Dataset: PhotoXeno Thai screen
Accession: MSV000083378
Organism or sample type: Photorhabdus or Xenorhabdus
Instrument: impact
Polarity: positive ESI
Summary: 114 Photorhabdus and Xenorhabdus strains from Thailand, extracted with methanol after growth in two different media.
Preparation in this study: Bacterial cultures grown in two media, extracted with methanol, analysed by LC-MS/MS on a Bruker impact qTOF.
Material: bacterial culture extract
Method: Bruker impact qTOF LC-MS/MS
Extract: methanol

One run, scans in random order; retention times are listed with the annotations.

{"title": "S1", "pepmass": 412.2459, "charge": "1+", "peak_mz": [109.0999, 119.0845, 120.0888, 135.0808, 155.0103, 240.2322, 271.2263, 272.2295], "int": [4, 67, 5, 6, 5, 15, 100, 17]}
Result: [M+H]+ of C18H38NO7P. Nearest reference: LPE 13:0; the fit is partial. Compound class: lysophosphatidylethanolamine. It comes off at 8.91 min.
Annotated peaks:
271.2263 C16H31O3+
240.2322 C15H30NO+
109.0999 C8H13+

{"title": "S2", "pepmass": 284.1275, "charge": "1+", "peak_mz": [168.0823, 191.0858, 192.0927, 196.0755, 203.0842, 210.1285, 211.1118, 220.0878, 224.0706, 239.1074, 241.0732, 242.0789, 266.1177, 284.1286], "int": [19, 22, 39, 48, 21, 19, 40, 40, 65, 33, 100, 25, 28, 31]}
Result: Formula C17H17NO3 ([M+H]+), rings plus double bonds: 10. No structure assigned. It comes off at 10.14 min.
Annotated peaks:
284.1286 C17H18NO3+ precursor
266.1177 C17H16NO2+ (H2O lost)
239.1074 C16H15O2+ (CH3NO lost)
224.0706 C14H10NO2+ (C3H8O lost)
211.1118 C15H15O+ (C2H3NO2 lost)
210.1285 C15H16N+ (C2H2O3 lost)
203.0842 C16H11+ (CH7NO3 lost)
196.0755 C13H10NO+ (C4H8O2 lost)
191.0858 C15H11+ (C2H7NO3 lost)

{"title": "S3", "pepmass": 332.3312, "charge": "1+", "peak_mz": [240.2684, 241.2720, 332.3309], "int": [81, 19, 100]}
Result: [M]+ of C23H42N: Benzyl-dimethyl-tetradecylammonium, CCCCCCCCCCCCCC[N+](C)(C)Cc1ccccc1, or an isomer much like it. Likely class: Benzene and substituted derivatives. Confidence 0.93. It comes off at 10.57 min.
Chance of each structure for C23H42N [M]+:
Benzyl-dimethyl-tetradecylammonium, CCCCCCCCCCCCCC[N+](C)(C)Cc1ccccc1: 0.93
other: 0.07
Annotated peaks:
332.3309 C23H42N+ precursor
240.2684 C16H34N+ (C7H8 lost)

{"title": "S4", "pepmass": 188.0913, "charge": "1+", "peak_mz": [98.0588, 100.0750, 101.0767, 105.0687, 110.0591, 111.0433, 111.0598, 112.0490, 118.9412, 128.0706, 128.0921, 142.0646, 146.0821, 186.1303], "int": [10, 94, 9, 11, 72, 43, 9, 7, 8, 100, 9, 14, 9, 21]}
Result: Composition C8H14NO4+; not identified further. Confidence 1.00. It comes off at 5.71 min.
Annotated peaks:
146.0821 C6H12NO3+ (C2H2O lost)
128.0706 C6H10NO2+ (C2H4O2 lost)
111.0433 C6H7O2+ (C2H7NO2 lost)
110.0591 C6H8NO+ (C2H6O3 lost)
100.0750 C5H10NO+ (C3H4O3 lost)
98.0588 C5H8NO+ (C3H6O3 lost)

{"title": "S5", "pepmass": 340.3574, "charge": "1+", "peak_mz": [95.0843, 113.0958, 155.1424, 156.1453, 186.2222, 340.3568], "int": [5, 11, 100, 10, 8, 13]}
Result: Composition C22H46NO+; not identified further. Confidence 1.00. It comes off at 10.01 min.
Annotated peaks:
340.3568 C22H46NO+ precursor
186.2222 C12H28N+
155.1424 C10H19O+
113.0958 C7H13O+
95.0843 C7H11+

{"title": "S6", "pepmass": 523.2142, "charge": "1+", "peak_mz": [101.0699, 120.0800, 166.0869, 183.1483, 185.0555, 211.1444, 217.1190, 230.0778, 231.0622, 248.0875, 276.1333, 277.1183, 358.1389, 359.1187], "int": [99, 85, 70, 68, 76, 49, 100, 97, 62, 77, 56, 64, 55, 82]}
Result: Ion C22H31N6O9+, likely [M+H]+ of C22H30N6O9; structure open. Likely class: Polypeptides. Confidence 0.99. It comes off at 2.48 min.
Annotated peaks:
358.1389 C18H20N3O5+
276.1333 C14H18N3O3+
183.1483 C10H19N2O+
166.0869 C9H12NO2+
101.0699 C4H9N2O+

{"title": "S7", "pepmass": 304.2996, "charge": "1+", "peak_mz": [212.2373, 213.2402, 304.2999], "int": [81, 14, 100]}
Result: [M]+ of C21H38N: Benzododecinium, CCCCCCCCCCCC[N+](C)(C)Cc1ccccc1, or an isomer much like it. Likely class: Benzene and substituted derivatives. Confidence 0.95. It comes off at 9.73 min.
Chance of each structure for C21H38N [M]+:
Benzododecinium, CCCCCCCCCCCC[N+](C)(C)Cc1ccccc1: 0.95
other: 0.05
Annotated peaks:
304.2999 C21H38N+ precursor
212.2373 C14H30N+ (C7H8 lost)

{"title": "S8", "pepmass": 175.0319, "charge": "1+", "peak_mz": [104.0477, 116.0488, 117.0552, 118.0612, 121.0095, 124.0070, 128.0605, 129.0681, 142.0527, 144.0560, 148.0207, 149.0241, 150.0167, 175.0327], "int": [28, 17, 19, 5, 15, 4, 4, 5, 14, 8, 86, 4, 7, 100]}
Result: Ion C9H7N2S+, likely [M+H]+ of C9H6N2S; structure open. Confidence 0.94. It comes off at 7.01 min.
Annotated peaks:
175.0327 C9H7N2S+ precursor
148.0207 C8H6NS+ (HCN lost)
121.0095 C7H5S+ (C2H2N2 lost)
116.0488 C8H6N+ (CHNS lost)
104.0477 C7H6N+ (C2HNS lost)

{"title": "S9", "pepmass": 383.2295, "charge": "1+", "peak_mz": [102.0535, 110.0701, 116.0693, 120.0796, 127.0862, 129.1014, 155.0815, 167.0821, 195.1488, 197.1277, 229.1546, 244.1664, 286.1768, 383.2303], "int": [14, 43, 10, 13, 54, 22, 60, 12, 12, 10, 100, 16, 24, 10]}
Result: Ion C18H31N4O5+, likely [M+H]+ of C18H30N4O5; structure open. Likely class: Polypeptides. Confidence 0.96. It comes off at 3.53 min.
Annotated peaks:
383.2303 C18H31N4O5+ precursor
197.1277 C10H17N2O2+
195.1488 C11H19N2O+
167.0821 C8H11N2O2+
155.0815 C7H11N2O2+
129.1014 C6H13N2O+
127.0862 C6H11N2O+
116.0693 C5H10NO2+
110.0701 C5H8N3+
102.0535 C4H8NO2+

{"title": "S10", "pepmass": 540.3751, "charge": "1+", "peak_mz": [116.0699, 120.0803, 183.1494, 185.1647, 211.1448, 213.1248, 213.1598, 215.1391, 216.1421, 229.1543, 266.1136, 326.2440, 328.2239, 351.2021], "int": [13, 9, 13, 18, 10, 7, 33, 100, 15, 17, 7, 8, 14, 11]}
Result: Ion C27H50N5O6+, likely [M+H]+ of C27H49N5O6; structure open. Confidence 0.91. It comes off at 5.73 min.
Annotated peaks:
351.2021 C17H27N4O4+
328.2239 C16H30N3O4+
326.2440 C17H32N3O3+
229.1543 C11H21N2O3+
215.1391 C10H19N2O3+
213.1598 C11H21N2O2+
185.1647 C10H21N2O+
183.1494 C10H19N2O+
116.0699 C5H10NO2+
